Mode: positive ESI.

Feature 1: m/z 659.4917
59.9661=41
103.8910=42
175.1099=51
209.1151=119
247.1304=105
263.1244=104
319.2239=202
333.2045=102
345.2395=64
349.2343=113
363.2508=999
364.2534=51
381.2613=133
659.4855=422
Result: No confident match or formula. Observed at 8.5 min.

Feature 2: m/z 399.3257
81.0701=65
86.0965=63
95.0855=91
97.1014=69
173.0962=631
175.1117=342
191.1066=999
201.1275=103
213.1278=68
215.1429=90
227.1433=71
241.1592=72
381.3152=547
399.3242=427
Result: Composition C27H43O2+; not identified further. Likely class: Steroids and steroid derivatives. Observed at 8.4 min.

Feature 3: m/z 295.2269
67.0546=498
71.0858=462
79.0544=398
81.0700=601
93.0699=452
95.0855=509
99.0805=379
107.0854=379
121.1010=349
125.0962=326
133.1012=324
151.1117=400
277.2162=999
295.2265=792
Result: Composition C18H31O3+; not identified further. Observed at 8.3 min.

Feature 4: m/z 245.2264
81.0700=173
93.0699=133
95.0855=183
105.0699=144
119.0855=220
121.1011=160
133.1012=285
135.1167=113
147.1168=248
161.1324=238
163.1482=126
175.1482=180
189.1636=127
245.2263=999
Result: Composition C18H29+; not identified further. May be an in-source fragment. Observed at 8.0 min.

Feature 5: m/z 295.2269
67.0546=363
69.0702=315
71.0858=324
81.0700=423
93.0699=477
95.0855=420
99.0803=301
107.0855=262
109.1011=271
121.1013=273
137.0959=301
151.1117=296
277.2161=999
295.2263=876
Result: Composition C18H31O3+; not identified further. Observed at 8.7 min.

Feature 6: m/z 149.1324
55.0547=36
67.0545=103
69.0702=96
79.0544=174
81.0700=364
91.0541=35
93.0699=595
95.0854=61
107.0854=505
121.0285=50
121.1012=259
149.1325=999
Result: Composition C11H17+; not identified further. Observed at 8.0 min.

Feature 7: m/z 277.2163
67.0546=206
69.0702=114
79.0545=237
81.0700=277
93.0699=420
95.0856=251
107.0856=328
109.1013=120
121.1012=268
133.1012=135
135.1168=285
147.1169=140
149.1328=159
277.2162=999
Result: Composition C18H29O2+; not identified further. Observed at 8.6 min.

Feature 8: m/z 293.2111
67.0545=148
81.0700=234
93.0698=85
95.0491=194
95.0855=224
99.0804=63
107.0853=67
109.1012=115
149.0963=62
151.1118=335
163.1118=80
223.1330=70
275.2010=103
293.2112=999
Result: Composition C18H29O3+; not identified further. Observed at 8.0 min.

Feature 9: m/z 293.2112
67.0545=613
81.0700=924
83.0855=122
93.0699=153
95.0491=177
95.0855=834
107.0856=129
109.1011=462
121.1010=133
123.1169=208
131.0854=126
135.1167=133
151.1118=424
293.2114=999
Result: Composition C18H29O3+; not identified further. Likely class: Fatty Acyls. Observed at 8.3 min.

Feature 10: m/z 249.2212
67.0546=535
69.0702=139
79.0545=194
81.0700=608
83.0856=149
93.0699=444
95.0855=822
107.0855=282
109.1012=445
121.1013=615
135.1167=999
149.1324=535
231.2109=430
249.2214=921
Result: Composition C17H29O+; not identified further. Observed at 8.3 min.

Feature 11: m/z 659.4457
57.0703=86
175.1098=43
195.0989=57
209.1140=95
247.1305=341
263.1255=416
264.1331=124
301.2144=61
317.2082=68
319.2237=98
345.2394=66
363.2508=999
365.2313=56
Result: Unassigned. Observed at 8.5 min.

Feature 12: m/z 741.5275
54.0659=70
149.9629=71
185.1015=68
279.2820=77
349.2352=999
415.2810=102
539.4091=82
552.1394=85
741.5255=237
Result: No annotation. Observed at 8.0 min.

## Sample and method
Source given for the study: environmental samples
Mass spectrometer: Q Exactive
Method: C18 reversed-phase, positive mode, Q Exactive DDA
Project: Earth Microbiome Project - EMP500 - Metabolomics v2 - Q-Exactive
